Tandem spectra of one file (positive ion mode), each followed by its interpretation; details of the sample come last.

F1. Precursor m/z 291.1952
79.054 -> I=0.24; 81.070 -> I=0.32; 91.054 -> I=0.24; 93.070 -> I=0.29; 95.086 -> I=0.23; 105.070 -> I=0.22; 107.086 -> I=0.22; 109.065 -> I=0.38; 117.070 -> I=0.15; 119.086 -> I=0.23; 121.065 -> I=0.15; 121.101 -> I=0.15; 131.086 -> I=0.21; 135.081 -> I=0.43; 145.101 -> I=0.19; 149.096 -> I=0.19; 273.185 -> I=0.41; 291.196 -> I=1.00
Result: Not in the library, but it fragments like 8-[3-oxo-2-[(E)-pent-2-enyl]cyclopenten-1-yl]octanoic acid (CCC=CCC1=C(CCCCCCCC(=O)O)CCC1=O) offset by -2.0157 = -H2. Formula C18H26O3, [M+H]+. Likely change: two fewer hydrogens (one more ring or double bond). Treat the relationship as a lead only. Eluted at 616 s.
Annotated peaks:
m/z 79.054 C6H7+
m/z 81.070 C6H9+
m/z 91.054 C7H7+
m/z 93.070 C7H9+
m/z 95.086 C7H11+
m/z 105.070 C8H9+
m/z 107.086 C8H11+
m/z 109.065 C7H9O+
m/z 117.070 C9H9+
m/z 119.086 C9H11+
m/z 121.065 C8H9O+
m/z 131.086 C10H11+
m/z 135.081 C9H11O+
m/z 145.101 C11H13+
m/z 149.096 C10H13O+
m/z 273.185 C18H25O2+ (loss of H2O)
m/z 291.196 C18H27O3+ (precursor)

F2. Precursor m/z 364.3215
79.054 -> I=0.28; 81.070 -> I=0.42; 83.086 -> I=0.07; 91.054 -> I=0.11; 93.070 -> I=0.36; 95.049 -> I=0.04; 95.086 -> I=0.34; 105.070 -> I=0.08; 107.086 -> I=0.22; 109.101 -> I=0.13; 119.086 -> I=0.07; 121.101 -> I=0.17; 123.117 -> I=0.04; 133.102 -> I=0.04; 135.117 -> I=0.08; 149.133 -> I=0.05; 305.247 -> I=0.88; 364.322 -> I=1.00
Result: Ion C23H42NO2+, likely [M]+ of C23H42NO2; structure open. Confidence 0.88. Eluted at 622 s.
Annotated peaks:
m/z 79.054 C6H7+
m/z 81.070 C6H9+
m/z 83.086 C6H11+
m/z 91.054 C7H7+
m/z 93.070 C7H9+
m/z 95.049 C6H7O+
m/z 95.086 C7H11+
m/z 105.070 C8H9+
m/z 107.086 C8H11+
m/z 109.101 C8H13+
m/z 119.086 C9H11+
m/z 123.117 C9H15+
m/z 133.102 C10H13+
m/z 135.117 C10H15+
m/z 149.133 C11H17+
m/z 305.247 C20H33O2+ (loss of C3H9N)
m/z 364.322 C23H42NO2+ (precursor)

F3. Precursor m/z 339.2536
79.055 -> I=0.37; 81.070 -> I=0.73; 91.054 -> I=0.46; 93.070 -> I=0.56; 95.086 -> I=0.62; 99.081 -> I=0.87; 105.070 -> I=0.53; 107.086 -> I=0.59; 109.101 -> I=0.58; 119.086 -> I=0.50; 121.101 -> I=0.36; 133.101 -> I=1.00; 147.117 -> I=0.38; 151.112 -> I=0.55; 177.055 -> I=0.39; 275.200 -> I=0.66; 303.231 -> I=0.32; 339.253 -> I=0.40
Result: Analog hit: FA 18:2;O3 | [M+H-H2O]+ | delta +28.0313 | +C2H4. Ion formula C20H35O4+. Probably C2H4 more (chain two carbons longer, or two methyls); the site is not known. The scaffold is a hypothesis. Eluted at 634 s.
Annotated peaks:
m/z 79.055 C6H7+
m/z 81.070 C6H9+
m/z 91.054 C7H7+
m/z 93.070 C7H9+
m/z 95.086 C7H11+
m/z 105.070 C8H9+
m/z 107.086 C8H11+
m/z 109.101 C8H13+
m/z 119.086 C9H11+
m/z 133.101 C10H13+
m/z 147.117 C11H15+
m/z 151.112 C10H15O+
m/z 275.200 C18H27O2+ (loss of C2H8O2)
m/z 303.231 C20H31O2+ (loss of 2 H2O)
m/z 339.253 C20H35O4+ (precursor)

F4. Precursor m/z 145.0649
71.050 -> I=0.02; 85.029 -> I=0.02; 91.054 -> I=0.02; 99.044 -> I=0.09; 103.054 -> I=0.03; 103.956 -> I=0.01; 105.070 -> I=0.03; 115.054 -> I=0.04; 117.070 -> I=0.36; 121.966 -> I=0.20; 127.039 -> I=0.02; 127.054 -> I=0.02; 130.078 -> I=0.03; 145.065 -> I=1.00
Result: Ion formula C10H9O+; adduct and structure open. Confidence 1.00. Eluted at 626 s.
Annotated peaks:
m/z 91.054 C7H7+ (loss of C3H2O)
m/z 103.054 C8H7+ (loss of C2H2O)
m/z 115.054 C9H7+ (loss of CH2O)
m/z 117.070 C9H9+ (loss of CO)
m/z 127.054 C10H7+ (loss of H2O)
m/z 145.065 C10H9O+ (precursor)

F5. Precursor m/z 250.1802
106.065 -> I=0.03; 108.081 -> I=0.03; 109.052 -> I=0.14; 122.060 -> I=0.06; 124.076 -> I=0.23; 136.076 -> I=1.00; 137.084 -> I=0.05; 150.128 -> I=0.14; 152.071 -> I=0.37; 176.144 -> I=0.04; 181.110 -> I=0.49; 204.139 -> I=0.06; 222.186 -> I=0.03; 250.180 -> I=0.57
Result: Ion formula C15H24NO2+; adduct and structure open. Confidence 0.99. Eluted at 614 s.
Annotated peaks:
m/z 109.052 C6H7NO+•
m/z 122.060 C7H8NO+
m/z 124.076 C7H10NO+
m/z 136.076 C8H10NO+
m/z 150.128 C10H16N+
m/z 152.071 C8H10NO2+ (loss of C7H14)
m/z 181.110 C10H15NO2+•
m/z 204.139 C13H18NO+ (loss of C2H6O)
m/z 250.180 C15H24NO2+ (precursor)

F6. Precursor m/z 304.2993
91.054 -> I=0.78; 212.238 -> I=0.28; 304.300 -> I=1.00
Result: Ion formula C21H38N+; adduct and structure open. Confidence 1.00. Eluted at 616 s.
Annotated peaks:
m/z 91.054 C7H7+
m/z 212.238 C14H30N+ (loss of C7H8)
m/z 304.300 C21H38N+ (precursor)

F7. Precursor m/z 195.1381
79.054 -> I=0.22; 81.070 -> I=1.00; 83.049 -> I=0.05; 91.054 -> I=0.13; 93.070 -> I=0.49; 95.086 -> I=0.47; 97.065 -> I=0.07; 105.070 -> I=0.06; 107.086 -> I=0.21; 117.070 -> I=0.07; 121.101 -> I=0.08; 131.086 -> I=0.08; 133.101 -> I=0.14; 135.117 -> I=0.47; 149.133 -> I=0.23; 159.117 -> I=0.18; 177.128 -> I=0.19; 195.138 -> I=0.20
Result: Ion formula C12H19O2+; adduct and structure open. Confidence 1.00. Eluted at 617 s.
Annotated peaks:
m/z 79.054 C6H7+
m/z 81.070 C6H9+
m/z 83.049 C5H7O+
m/z 91.054 C7H7+
m/z 93.070 C7H9+
m/z 95.086 C7H11+
m/z 97.065 C6H9O+ (loss of C6H10O)
m/z 105.070 C8H9+ (loss of C4H10O2)
m/z 107.086 C8H11+ (loss of C4H8O2)
m/z 117.070 C9H9+ (loss of C3H10O2)
m/z 131.086 C10H11+ (loss of C2H8O2)
m/z 133.101 C10H13+ (loss of C2H6O2)
m/z 135.117 C10H15+ (loss of C2H4O2)
m/z 149.133 C11H17+ (loss of CH2O2)
m/z 159.117 C12H15+ (loss of 2 H2O)
m/z 177.128 C12H17O+ (loss of H2O)
m/z 195.138 C12H19O2+ (precursor)

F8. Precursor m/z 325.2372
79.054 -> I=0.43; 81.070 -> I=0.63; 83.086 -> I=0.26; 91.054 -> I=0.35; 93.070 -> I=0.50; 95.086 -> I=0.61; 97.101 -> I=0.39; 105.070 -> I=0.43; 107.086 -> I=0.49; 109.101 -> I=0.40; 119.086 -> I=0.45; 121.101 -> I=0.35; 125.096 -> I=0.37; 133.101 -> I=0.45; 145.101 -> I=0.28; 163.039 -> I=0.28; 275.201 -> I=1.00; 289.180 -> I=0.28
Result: Ion C19H33O4+, likely [M+H]+ of C19H32O4; structure open. Confidence 0.81. Eluted at 627 s.
Annotated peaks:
m/z 79.054 C6H7+
m/z 81.070 C6H9+
m/z 83.086 C6H11+
m/z 91.054 C7H7+
m/z 93.070 C7H9+
m/z 95.086 C7H11+
m/z 97.101 C7H13+
m/z 105.070 C8H9+
m/z 107.086 C8H11+
m/z 109.101 C8H13+
m/z 119.086 C9H11+
m/z 125.096 C8H13O+
m/z 133.101 C10H13+
m/z 145.101 C11H13+
m/z 275.201 C18H27O2+ (loss of CH6O2)

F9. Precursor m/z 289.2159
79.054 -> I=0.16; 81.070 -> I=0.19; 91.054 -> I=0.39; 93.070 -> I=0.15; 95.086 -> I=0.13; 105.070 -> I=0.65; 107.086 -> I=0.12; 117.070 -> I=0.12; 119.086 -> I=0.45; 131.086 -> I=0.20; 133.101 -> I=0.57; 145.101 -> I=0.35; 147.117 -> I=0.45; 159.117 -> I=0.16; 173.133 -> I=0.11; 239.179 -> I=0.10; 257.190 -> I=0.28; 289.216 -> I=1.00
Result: Ion formula C19H29O2+; adduct and structure open. Confidence 1.00. Eluted at 626 s.
Annotated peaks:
m/z 79.054 C6H7+
m/z 81.070 C6H9+
m/z 91.054 C7H7+
m/z 93.070 C7H9+
m/z 95.086 C7H11+
m/z 105.070 C8H9+
m/z 107.086 C8H11+
m/z 117.070 C9H9+
m/z 119.086 C9H11+
m/z 131.086 C10H11+
m/z 133.101 C10H13+
m/z 145.101 C11H13+
m/z 147.117 C11H15+
m/z 159.117 C12H15+
m/z 173.133 C13H17+
m/z 239.179 C18H23+ (loss of CH6O2)
m/z 257.190 C18H25O+ (loss of CH4O)
m/z 289.216 C19H29O2+ (precursor)

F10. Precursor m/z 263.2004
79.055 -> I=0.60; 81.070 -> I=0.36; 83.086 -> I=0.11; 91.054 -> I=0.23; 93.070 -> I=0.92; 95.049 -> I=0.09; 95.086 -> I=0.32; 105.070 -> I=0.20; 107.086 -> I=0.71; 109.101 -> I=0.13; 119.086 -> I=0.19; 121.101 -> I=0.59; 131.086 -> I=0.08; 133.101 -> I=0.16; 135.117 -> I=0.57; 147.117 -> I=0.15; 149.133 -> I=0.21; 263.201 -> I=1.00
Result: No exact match. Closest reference: FA 18:3;O ([M+H-H2O]+ 277.2162), shifted by -14.0157 (-CH2). That gives C17H27O2+. The formula is firmer than the structure. Eluted at 630 s.
Annotated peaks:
m/z 79.055 C6H7+
m/z 81.070 C6H9+
m/z 83.086 C6H11+
m/z 91.054 C7H7+
m/z 93.070 C7H9+
m/z 95.049 C6H7O+
m/z 95.086 C7H11+
m/z 105.070 C8H9+
m/z 107.086 C8H11+
m/z 109.101 C8H13+
m/z 119.086 C9H11+
m/z 131.086 C10H11+
m/z 133.101 C10H13+
m/z 135.117 C10H15+
m/z 147.117 C11H15+
m/z 149.133 C11H17+
m/z 263.201 C17H27O2+ (precursor)

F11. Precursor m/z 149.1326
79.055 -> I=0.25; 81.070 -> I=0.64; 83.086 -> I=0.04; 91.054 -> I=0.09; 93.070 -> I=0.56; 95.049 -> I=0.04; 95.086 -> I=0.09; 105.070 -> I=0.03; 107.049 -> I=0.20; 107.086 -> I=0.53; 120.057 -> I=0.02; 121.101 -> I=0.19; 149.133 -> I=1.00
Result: Ion formula C11H17+; adduct and structure open. Confidence 1.00. Eluted at 618 s.
Annotated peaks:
m/z 79.055 C6H7+ (loss of C5H10)
m/z 81.070 C6H9+ (loss of C5H8)
m/z 83.086 C6H11+ (loss of C5H6)
m/z 91.054 C7H7+ (loss of C4H10)
m/z 93.070 C7H9+ (loss of C4H8)
m/z 95.086 C7H11+ (loss of C4H6)
m/z 105.070 C8H9+ (loss of C3H8)
m/z 107.086 C8H11+ (loss of C3H6)
m/z 149.133 C11H17+ (precursor)

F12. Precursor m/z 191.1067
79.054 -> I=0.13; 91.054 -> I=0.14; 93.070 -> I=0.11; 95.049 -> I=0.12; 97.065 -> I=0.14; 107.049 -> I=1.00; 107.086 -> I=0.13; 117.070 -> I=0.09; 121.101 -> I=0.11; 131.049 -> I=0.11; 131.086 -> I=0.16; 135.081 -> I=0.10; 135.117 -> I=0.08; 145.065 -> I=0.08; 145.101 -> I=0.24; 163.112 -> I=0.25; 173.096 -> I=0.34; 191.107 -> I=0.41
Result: Ion formula C12H15O2+; adduct and structure open. Confidence 1.00. Eluted at 613 s.
Annotated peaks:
m/z 79.054 C6H7+
m/z 91.054 C7H7+
m/z 93.070 C7H9+ (loss of C5H6O2)
m/z 95.049 C6H7O+ (loss of C6H8O)
m/z 97.065 C6H9O+ (loss of C6H6O)
m/z 107.049 C7H7O+ (loss of C5H8O)
m/z 107.086 C8H11+ (loss of C4H4O2)
m/z 117.070 C9H9+ (loss of C3H6O2)
m/z 131.049 C9H7O+ (loss of C3H8O)
m/z 131.086 C10H11+ (loss of C2H4O2)
m/z 135.081 C9H11O+ (loss of C3H4O)
m/z 135.117 C10H15+ (loss of C2O2)
m/z 145.065 C10H9O+ (loss of C2H6O)
m/z 145.101 C11H13+ (loss of CH2O2)
m/z 163.112 C11H15O+ (loss of CO)
m/z 173.096 C12H13O+ (loss of H2O)
m/z 191.107 C12H15O2+ (precursor)

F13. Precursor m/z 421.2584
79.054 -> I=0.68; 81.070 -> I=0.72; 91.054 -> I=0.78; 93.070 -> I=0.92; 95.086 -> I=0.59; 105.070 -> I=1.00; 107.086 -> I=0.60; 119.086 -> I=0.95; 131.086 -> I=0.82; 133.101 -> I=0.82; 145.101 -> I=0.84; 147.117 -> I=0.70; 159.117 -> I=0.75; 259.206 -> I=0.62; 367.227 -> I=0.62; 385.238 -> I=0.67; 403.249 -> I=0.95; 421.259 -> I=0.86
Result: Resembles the [M+H]+ spectrum of Bufalin (CC12CCC(O)CC1CCC1C2CCC2(C)C(c3ccc(=O)oc3)CCC12O, m/z 387.2530); the precursor differs by +H2O2. That gives C24H36O6 ([M+H]+). Most simply two hydroxyls across a double bond, position undetermined. The scaffold is a hypothesis. Eluted at 621 s.
Annotated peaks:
m/z 79.054 C6H7+
m/z 81.070 C6H9+
m/z 91.054 C7H7+
m/z 93.070 C7H9+
m/z 95.086 C7H11+
m/z 105.070 C8H9+
m/z 107.086 C8H11+
m/z 119.086 C9H11+
m/z 131.086 C10H11+
m/z 133.101 C10H13+
m/z 145.101 C11H13+
m/z 147.117 C11H15+
m/z 159.117 C12H15+
m/z 385.238 C24H33O4+ (loss of 2 H2O)
m/z 403.249 C24H35O5+ (loss of H2O)
m/z 421.259 C24H37O6+ (precursor)

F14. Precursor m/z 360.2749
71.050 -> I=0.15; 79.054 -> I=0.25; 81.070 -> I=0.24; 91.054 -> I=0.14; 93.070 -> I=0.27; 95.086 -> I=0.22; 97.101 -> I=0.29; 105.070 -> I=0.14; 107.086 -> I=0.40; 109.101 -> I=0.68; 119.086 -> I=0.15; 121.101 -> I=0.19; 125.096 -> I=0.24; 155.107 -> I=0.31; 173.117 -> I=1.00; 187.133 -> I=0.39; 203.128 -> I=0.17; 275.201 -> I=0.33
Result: Ion C19H38NO5+, likely [M+NH4]+ of C19H34O5; structure open. Class: Fatty Acyls. Confidence 0.98. Eluted at 627 s.
Annotated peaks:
m/z 71.050 C4H7O+
m/z 79.054 C6H7+
m/z 81.070 C6H9+
m/z 91.054 C7H7+
m/z 93.070 C7H9+
m/z 95.086 C7H11+
m/z 97.101 C7H13+
m/z 105.070 C8H9+
m/z 107.086 C8H11+
m/z 109.101 C8H13+
m/z 119.086 C9H11+
m/z 125.096 C8H13O+
m/z 155.107 C9H15O2+
m/z 173.117 C9H17O3+
m/z 187.133 C10H19O3+
m/z 203.128 C10H19O4+
m/z 275.201 C18H27O2+ (loss of CH11NO3)

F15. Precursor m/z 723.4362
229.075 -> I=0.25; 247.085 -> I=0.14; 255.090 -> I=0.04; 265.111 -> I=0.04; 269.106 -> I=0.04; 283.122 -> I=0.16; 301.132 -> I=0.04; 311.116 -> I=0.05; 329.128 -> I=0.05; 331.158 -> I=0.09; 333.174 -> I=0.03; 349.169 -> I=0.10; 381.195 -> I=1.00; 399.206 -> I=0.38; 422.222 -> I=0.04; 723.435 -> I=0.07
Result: No confident match or formula. Eluted at 624 s.

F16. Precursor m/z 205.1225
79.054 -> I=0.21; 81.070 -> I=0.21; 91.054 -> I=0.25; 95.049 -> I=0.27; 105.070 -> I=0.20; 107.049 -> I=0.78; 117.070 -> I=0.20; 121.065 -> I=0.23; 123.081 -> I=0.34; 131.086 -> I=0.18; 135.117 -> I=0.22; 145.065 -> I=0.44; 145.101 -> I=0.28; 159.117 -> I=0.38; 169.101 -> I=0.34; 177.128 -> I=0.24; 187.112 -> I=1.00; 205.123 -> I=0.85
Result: Ion formula C13H17O2+; adduct and structure open. Confidence 0.99. Eluted at 618 s.
Annotated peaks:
m/z 79.054 C6H7+
m/z 81.070 C6H9+
m/z 91.054 C7H7+
m/z 95.049 C6H7O+
m/z 105.070 C8H9+
m/z 107.049 C7H7O+ (loss of C6H10O)
m/z 117.070 C9H9+ (loss of C4H8O2)
m/z 121.065 C8H9O+ (loss of C5H8O)
m/z 123.081 C8H11O+ (loss of C5H6O)
m/z 131.086 C10H11+ (loss of C3H6O2)
m/z 135.117 C10H15+ (loss of C3H2O2)
m/z 145.065 C10H9O+ (loss of C3H8O)
m/z 145.101 C11H13+ (loss of C2H4O2)
m/z 159.117 C12H15+ (loss of CH2O2)
m/z 169.101 C13H13+ (loss of 2 H2O)
m/z 177.128 C12H17O+ (loss of CO)
m/z 187.112 C13H15O+ (loss of H2O)
m/z 205.123 C13H17O2+ (precursor)

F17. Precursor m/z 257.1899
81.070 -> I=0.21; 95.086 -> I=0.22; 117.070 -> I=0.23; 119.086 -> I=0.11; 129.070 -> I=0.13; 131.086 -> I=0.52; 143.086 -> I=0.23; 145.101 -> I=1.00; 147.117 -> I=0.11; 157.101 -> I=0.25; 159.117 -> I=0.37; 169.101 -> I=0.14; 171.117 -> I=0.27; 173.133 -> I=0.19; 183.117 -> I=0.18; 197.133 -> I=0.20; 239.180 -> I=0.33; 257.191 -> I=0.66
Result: Ion formula C18H25O+; adduct and structure open. Confidence 1.00. Eluted at 619 s.
Annotated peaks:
m/z 81.070 C6H9+
m/z 95.086 C7H11+
m/z 117.070 C9H9+
m/z 119.086 C9H11+
m/z 129.070 C10H9+
m/z 131.086 C10H11+
m/z 143.086 C11H11+
m/z 145.101 C11H13+
m/z 147.117 C11H15+
m/z 157.101 C12H13+
m/z 159.117 C12H15+ (loss of C6H10O)
m/z 169.101 C13H13+ (loss of C5H12O)
m/z 171.117 C13H15+ (loss of C5H10O)
m/z 173.133 C13H17+ (loss of C5H8O)
m/z 183.117 C14H15+ (loss of C4H10O)
m/z 197.133 C15H17+ (loss of C3H8O)
m/z 239.180 C18H23+ (loss of H2O)
m/z 257.191 C18H25O+ (precursor)

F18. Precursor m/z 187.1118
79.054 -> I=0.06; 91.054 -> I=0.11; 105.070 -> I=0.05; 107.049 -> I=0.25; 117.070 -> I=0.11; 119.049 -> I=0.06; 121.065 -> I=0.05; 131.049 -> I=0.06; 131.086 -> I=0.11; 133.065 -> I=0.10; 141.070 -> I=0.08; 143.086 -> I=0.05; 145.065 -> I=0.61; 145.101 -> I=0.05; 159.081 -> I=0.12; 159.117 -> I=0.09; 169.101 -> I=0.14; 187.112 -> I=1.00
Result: Ion formula C13H15O+; adduct and structure open. Confidence 0.99. Eluted at 618 s.
Annotated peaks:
m/z 79.054 C6H7+
m/z 91.054 C7H7+ (loss of C6H8O)
m/z 105.070 C8H9+ (loss of C5H6O)
m/z 107.049 C7H7O+ (loss of C6H8)
m/z 117.070 C9H9+ (loss of C4H6O)
m/z 119.049 C8H7O+ (loss of C5H8)
m/z 121.065 C8H9O+ (loss of C5H6)
m/z 131.049 C9H7O+ (loss of C4H8)
m/z 131.086 C10H11+ (loss of C3H4O)
m/z 133.065 C9H9O+ (loss of C4H6)
m/z 141.070 C11H9+ (loss of C2H6O)
m/z 143.086 C11H11+ (loss of C2H4O)
m/z 145.065 C10H9O+ (loss of C3H6)
m/z 145.101 C11H13+ (loss of C2H2O)
m/z 159.081 C11H11O+ (loss of C2H4)
m/z 159.117 C12H15+ (loss of CO)
m/z 169.101 C13H13+ (loss of H2O)
m/z 187.112 C13H15O+ (precursor)

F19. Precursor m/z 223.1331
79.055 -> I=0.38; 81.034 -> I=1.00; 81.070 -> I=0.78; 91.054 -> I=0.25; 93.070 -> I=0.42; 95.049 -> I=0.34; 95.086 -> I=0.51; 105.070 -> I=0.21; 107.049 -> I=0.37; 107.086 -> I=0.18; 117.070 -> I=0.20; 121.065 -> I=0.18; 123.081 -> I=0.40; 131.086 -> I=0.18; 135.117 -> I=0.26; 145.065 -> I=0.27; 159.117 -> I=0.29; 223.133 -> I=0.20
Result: Ion formula C13H19O3+; adduct and structure open. Confidence 1.00. Eluted at 617 s.
Annotated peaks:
m/z 79.055 C6H7+
m/z 81.034 C5H5O+
m/z 81.070 C6H9+
m/z 91.054 C7H7+
m/z 93.070 C7H9+
m/z 95.049 C6H7O+
m/z 95.086 C7H11+
m/z 105.070 C8H9+
m/z 107.049 C7H7O+
m/z 107.086 C8H11+
m/z 117.070 C9H9+
m/z 121.065 C8H9O+
m/z 123.081 C8H11O+
m/z 131.086 C10H11+ (loss of C3H8O3)
m/z 135.117 C10H15+ (loss of C3H4O3)
m/z 145.065 C10H9O+ (loss of C3H10O2)
m/z 159.117 C12H15+ (loss of CH2O2 + H2O)
m/z 223.133 C13H19O3+ (precursor)

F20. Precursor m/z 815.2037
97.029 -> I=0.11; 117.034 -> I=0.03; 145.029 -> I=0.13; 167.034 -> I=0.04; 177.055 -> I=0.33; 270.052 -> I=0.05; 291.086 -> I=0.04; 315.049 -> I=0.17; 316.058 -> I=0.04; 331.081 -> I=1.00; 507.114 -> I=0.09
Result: Level 3: C38H38O20 | [M+H]+ | COc1cc(-c2cc(=O)c3c(O)cc(OC4OC(C(=O)O)C(O)C(O)C4OC4OC(COC(=O)C=Cc5ccc(O)cc5)C(O)C(O)C4O)cc3o2)cc(OC)c1O or isomer. Eluted at 635 s.
Annotated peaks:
m/z 177.055 C10H9O3+
m/z 291.086 C15H15O6+
m/z 315.049 C16H11O7+
m/z 331.081 C17H15O7+
m/z 507.114 C23H23O13+

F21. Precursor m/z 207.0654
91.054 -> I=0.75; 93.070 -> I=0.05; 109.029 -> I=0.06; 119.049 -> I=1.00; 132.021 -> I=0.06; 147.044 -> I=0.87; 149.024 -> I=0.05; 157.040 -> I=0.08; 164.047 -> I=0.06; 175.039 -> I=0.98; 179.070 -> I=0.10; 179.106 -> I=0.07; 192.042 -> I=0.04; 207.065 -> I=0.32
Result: Level 2: Sinapic acid | C11H12O5 | [M+H-H2O]+ | C(=CC(=O)O)c1cc(OC)c(O)c(OC)c1. Eluted at 614 s.
Annotated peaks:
m/z 91.054 C7H7+ benzyl/tropylium
m/z 119.049 C8H7O+ (loss of C3H4O3)
m/z 147.044 C9H7O2+ coumaroyl acylium
m/z 149.024 C8H5O3+ (loss of C3H6O)
m/z 175.039 C10H7O3+ (loss of CH4O)
m/z 179.070 C10H11O3+ (loss of CO)
m/z 207.065 C11H11O4+ (precursor)

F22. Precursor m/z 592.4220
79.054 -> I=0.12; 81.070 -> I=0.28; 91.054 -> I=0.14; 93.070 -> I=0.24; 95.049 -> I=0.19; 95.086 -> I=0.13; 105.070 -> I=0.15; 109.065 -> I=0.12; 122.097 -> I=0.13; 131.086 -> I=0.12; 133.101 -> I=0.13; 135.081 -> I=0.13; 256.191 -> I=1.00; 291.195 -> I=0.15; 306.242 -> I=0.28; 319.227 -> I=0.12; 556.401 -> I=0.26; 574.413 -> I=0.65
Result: Ion formula probably C34H58NO7+. Confidence 0.89. Eluted at 616 s.
Annotated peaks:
m/z 79.054 C6H7+
m/z 81.070 C6H9+
m/z 91.054 C7H7+
m/z 93.070 C7H9+
m/z 95.049 C6H7O+
m/z 95.086 C7H11+
m/z 105.070 C8H9+
m/z 109.065 C7H9O+
m/z 122.097 C8H12N+
m/z 131.086 C10H11+
m/z 133.101 C10H13+
m/z 135.081 C9H11O+
m/z 256.191 C14H26NO3+
m/z 291.195 C18H27O3+
m/z 306.242 C19H32NO2+
m/z 319.227 C20H31O3+
m/z 556.401 C34H54NO5+ (loss of 2 H2O)
m/z 574.413 C34H56NO6+ (loss of H2O)

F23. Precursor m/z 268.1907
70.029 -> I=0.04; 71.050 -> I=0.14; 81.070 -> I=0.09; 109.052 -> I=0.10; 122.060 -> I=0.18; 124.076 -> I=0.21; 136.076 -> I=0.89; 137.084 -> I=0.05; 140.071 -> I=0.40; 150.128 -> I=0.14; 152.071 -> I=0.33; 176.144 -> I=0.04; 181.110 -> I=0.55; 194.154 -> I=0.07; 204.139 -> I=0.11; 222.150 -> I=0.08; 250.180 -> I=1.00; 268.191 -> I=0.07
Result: Ion C15H26NO3+, likely [M+H]+ of C15H25NO3; structure open. Confidence 0.96. Eluted at 614 s.
Annotated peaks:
m/z 71.050 C4H7O+
m/z 81.070 C6H9+
m/z 122.060 C7H8NO+
m/z 124.076 C7H10NO+
m/z 136.076 C8H10NO+
m/z 140.071 C7H10NO2+
m/z 150.128 C10H16N+
m/z 152.071 C8H10NO2+
m/z 176.144 C12H18N+ (loss of C3H8O3)
m/z 181.110 C10H15NO2+•
m/z 194.154 C12H20NO+ (loss of C3H6O2)
m/z 204.139 C13H18NO+ (loss of C2H8O2)
m/z 222.150 C13H20NO2+ (loss of C2H6O)
m/z 250.180 C15H24NO2+ (loss of H2O)
m/z 268.191 C15H26NO3+ (precursor)

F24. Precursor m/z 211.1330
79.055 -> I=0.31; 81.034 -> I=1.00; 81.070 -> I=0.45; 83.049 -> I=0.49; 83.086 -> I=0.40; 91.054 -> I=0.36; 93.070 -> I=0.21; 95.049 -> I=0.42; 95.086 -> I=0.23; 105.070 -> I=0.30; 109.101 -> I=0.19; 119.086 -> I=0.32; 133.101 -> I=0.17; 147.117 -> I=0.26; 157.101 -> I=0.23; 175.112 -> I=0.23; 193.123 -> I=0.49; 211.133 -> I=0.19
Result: Level 3: related to the [M+H-H2O]+ ion of Brassylic acid, O=C(O)CCCCCCCCCCCC(=O)O, with -CH4 (-16.0313 Da). Ion formula C12H19O3+. Treat the relationship as a lead only. Eluted at 631 s.
Annotated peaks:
m/z 79.055 C6H7+
m/z 81.034 C5H5O+
m/z 81.070 C6H9+
m/z 83.049 C5H7O+
m/z 83.086 C6H11+
m/z 91.054 C7H7+
m/z 93.070 C7H9+
m/z 95.049 C6H7O+
m/z 95.086 C7H11+
m/z 105.070 C8H9+
m/z 109.101 C8H13+
m/z 119.086 C9H11+ (loss of C3H8O3)
m/z 133.101 C10H13+ (loss of C2H6O3)
m/z 147.117 C11H15+ (loss of CH2O2 + H2O)
m/z 157.101 C12H13+ (loss of 3 H2O)
m/z 175.112 C12H15O+ (loss of 2 H2O)
m/z 193.123 C12H17O2+ (loss of H2O)
m/z 211.133 C12H19O3+ (precursor)

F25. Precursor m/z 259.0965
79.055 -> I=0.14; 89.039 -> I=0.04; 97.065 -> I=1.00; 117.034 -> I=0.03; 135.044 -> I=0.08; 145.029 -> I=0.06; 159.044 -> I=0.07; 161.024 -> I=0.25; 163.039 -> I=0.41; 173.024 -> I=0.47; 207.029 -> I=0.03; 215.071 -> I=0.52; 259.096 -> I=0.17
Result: Ion formula C15H15O4+; adduct and structure open. Confidence 0.99. Eluted at 633 s.
Annotated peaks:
m/z 79.055 C6H7+
m/z 97.065 C6H9O+
m/z 135.044 C8H7O2+
m/z 145.029 C9H5O2+
m/z 159.044 C10H7O2+
m/z 161.024 C9H5O3+ (loss of C6H10O)
m/z 163.039 C9H7O3+ (loss of C6H8O)
m/z 215.071 C13H11O3+ (loss of C2H4O)
m/z 259.096 C15H15O4+ (precursor)

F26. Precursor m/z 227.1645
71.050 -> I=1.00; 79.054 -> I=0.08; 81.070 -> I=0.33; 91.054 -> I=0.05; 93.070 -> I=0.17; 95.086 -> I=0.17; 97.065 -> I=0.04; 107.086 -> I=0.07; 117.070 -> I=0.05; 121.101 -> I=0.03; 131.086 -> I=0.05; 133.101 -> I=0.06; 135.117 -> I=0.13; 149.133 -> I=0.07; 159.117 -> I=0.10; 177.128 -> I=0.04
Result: Ion formula C13H23O3+; adduct and structure open. Class: Fatty Acyls. Confidence 1.00. Eluted at 617 s.
Annotated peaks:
m/z 71.050 C4H7O+
m/z 79.054 C6H7+
m/z 81.070 C6H9+
m/z 91.054 C7H7+
m/z 93.070 C7H9+
m/z 95.086 C7H11+
m/z 97.065 C6H9O+
m/z 107.086 C8H11+
m/z 117.070 C9H9+
m/z 131.086 C10H11+ (loss of C3H12O3)
m/z 133.101 C10H13+ (loss of C3H10O3)
m/z 135.117 C10H15+ (loss of C3H8O3)
m/z 149.133 C11H17+ (loss of C2H6O3)
m/z 159.117 C12H15+ (loss of CH8O3)
m/z 177.128 C12H17O+ (loss of CH6O2)

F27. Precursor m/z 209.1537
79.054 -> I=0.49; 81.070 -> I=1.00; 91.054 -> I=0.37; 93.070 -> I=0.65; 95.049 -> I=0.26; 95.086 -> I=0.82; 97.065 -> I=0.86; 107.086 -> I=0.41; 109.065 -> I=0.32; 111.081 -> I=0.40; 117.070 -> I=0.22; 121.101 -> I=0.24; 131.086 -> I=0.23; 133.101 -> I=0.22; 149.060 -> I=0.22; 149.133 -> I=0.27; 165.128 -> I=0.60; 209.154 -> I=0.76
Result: Ion formula C13H21O2+; adduct and structure open. Confidence 1.00. Eluted at 620 s.
Annotated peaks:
m/z 79.054 C6H7+
m/z 81.070 C6H9+
m/z 91.054 C7H7+
m/z 93.070 C7H9+
m/z 95.049 C6H7O+
m/z 95.086 C7H11+
m/z 97.065 C6H9O+
m/z 107.086 C8H11+
m/z 109.065 C7H9O+
m/z 111.081 C7H11O+ (loss of C6H10O)
m/z 131.086 C10H11+ (loss of C3H10O2)
m/z 133.101 C10H13+ (loss of C3H8O2)
m/z 149.133 C11H17+ (loss of C2H4O2)
m/z 165.128 C11H17O+ (loss of C2H4O)
m/z 209.154 C13H21O2+ (precursor)

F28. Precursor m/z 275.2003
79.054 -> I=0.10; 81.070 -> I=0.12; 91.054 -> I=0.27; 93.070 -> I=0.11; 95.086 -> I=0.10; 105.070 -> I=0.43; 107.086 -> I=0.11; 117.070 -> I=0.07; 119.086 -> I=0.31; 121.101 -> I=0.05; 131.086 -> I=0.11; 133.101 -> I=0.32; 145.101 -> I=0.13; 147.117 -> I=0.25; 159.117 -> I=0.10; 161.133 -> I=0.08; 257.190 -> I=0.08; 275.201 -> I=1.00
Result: Ion formula C18H27O2+; adduct and structure open. Confidence 1.00. Eluted at 616 s.
Annotated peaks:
m/z 79.054 C6H7+
m/z 81.070 C6H9+
m/z 91.054 C7H7+
m/z 93.070 C7H9+
m/z 95.086 C7H11+
m/z 105.070 C8H9+
m/z 107.086 C8H11+
m/z 117.070 C9H9+
m/z 119.086 C9H11+
m/z 131.086 C10H11+
m/z 133.101 C10H13+
m/z 145.101 C11H13+
m/z 147.117 C11H15+
m/z 159.117 C12H15+
m/z 161.133 C12H17+
m/z 257.190 C18H25O+ (loss of H2O)
m/z 275.201 C18H27O2+ (precursor)

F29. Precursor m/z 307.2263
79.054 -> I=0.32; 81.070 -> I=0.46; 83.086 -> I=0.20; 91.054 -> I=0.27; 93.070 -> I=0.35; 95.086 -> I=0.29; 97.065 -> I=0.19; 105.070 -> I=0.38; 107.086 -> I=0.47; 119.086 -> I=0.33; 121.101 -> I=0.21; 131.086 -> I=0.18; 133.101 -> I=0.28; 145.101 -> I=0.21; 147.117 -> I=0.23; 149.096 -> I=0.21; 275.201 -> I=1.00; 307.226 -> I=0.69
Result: Ion formula C19H31O3+; adduct and structure open. Confidence 1.00. Eluted at 626 s.
Annotated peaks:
m/z 79.054 C6H7+
m/z 81.070 C6H9+
m/z 83.086 C6H11+
m/z 91.054 C7H7+
m/z 93.070 C7H9+
m/z 95.086 C7H11+
m/z 97.065 C6H9O+
m/z 105.070 C8H9+
m/z 107.086 C8H11+
m/z 119.086 C9H11+
m/z 131.086 C10H11+
m/z 133.101 C10H13+
m/z 145.101 C11H13+
m/z 147.117 C11H15+
m/z 149.096 C10H13O+
m/z 275.201 C18H27O2+ (loss of CH4O)
m/z 307.226 C19H31O3+ (precursor)

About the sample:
Organism listed for the study: Solanum lycopersicum
Instrument: Q Exactive
Sample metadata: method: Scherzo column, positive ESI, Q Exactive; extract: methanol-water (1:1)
Study: Tomato Endophyte Positive Mode
Keywords: Tomato, Endophyte
